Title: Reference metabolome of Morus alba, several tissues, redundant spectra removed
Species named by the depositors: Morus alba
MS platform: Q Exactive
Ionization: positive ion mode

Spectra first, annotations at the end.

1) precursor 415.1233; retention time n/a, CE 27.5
strong (>30%): 191.0702 [C11H11O3+] 149.0598 [C9H9O2+] 167.0704 [C9H11O3+] 163.0754 [C10H11O2+] 257.0807 [C15H13O4+] 329.1230 [C15H21O8+ (C3H2O3 lost)] 161.0598 [C10H9O2+] 415.1226 [precursor]
medium (5-30%): 209.0807 [C11H13O4+] 189.0545 [C11H9O3+] 177.0547 [C10H9O3+] 135.0805 [C9H11O+] 91.0548 [C7H7+] 137.0598 [C8H9O2+] 215.0706 [C13H11O3+] 229.0857 [C14H13O3+] 275.0915 [C15H15O5+] 397.1131 [C18H21O10+ (H2O lost)]
2) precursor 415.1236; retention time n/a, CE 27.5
strong (>30%): 149.0598 [C9H9O2+] 167.0704 [C9H11O3+] 191.0703 [C11H11O3+]
medium (5-30%): 163.0754 [C10H11O2+] 127.0391 [C6H7O3+] 91.0547 [C7H7+] 161.0598 [C10H9O2+] 93.0704 [C7H9+] 329.1234 [C15H21O8+ (C3H2O3 lost)] 257.0809 [C15H13O4+] 105.0702 [C8H9+] 135.0804 [C9H11O+] 81.0705 [C6H9+] 69.0342 [C4H5O+] 415.1257 [precursor] 81.0342 [C5H5O+] 209.0807 [C11H13O4+] 121.0652 [C8H9O+]
3) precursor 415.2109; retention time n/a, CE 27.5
strong (>30%): 91.0546 [C7H7+] 415.2105 [precursor] 397.2002 81.0705 [C6H9+] 131.0856 [C10H11+] 129.0699 [C10H9+] 55.0551 [C4H7+] 67.0550 [C5H7+] 143.0853 [C11H11+] 79.0548 [C6H7+] 105.0703 [C8H9+] 93.0703 [C7H9+] 155.0854 [C12H11+] 379.1899 [C24H27O4+ (2 H2O lost)] 117.0701 [C9H9+] 95.0860 [C7H11+] 69.0706 [C5H9+] 157.1014 [C12H13+]
4) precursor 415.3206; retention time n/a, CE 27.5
strong (>30%): 137.0597 [C8H9O2+]
medium (5-30%): 177.0910 [C11H13O2+] 415.3205 [precursor] 81.0705 [C6H9+] 191.1065 [C12H15O2+] 109.0651 [C7H9O+] 163.0754 [C10H11O2+] 149.0598 [C9H9O2+] 69.0706 [C5H9+] 79.0549 [C6H7+] 95.0861 [C7H11+] 167.0703 [C9H11O3+] 191.0703 [C11H11O3+]
weak (<5%): 69.0342 [C4H5O+] 133.1013 [C10H13+] 109.1014 [C8H13+] 107.0860 [C8H11+] 105.0703 [C8H9+]
5) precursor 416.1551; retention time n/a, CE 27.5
strong (>30%): 91.0548 [C7H7+] 132.0810 [C9H10N+] 107.0496 [C7H7O+] 150.0913 [C9H12NO+] 167.0705 [C9H11O3+] 120.0811 [C8H10N+] 85.0291 [C4H5O2+] 133.0649 [C9H9O+] 127.0392 [C6H7O3+]
medium (5-30%): 169.0974 181.0500 [C9H9O4+] 81.0342 [C5H5O+] 109.0286 [C6H5O2+] 105.0703 [C8H9+] 69.0343 [C4H5O+] 87.0082 [C3H3O3+] 97.0288 [C5H5O2+] 151.0870

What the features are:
1 (415.1233): The ion is C18H23O11+.
2 (415.1236): The ion is C18H23O11+.
3 (415.2109): The ion is C24H31O6+.
4 (415.3206): The ion is C27H43O3+. Class: Prenol lipids.
5 (416.1551): Likely formula C18H25NO10 ([M+H]+, ion C18H26NO10+).
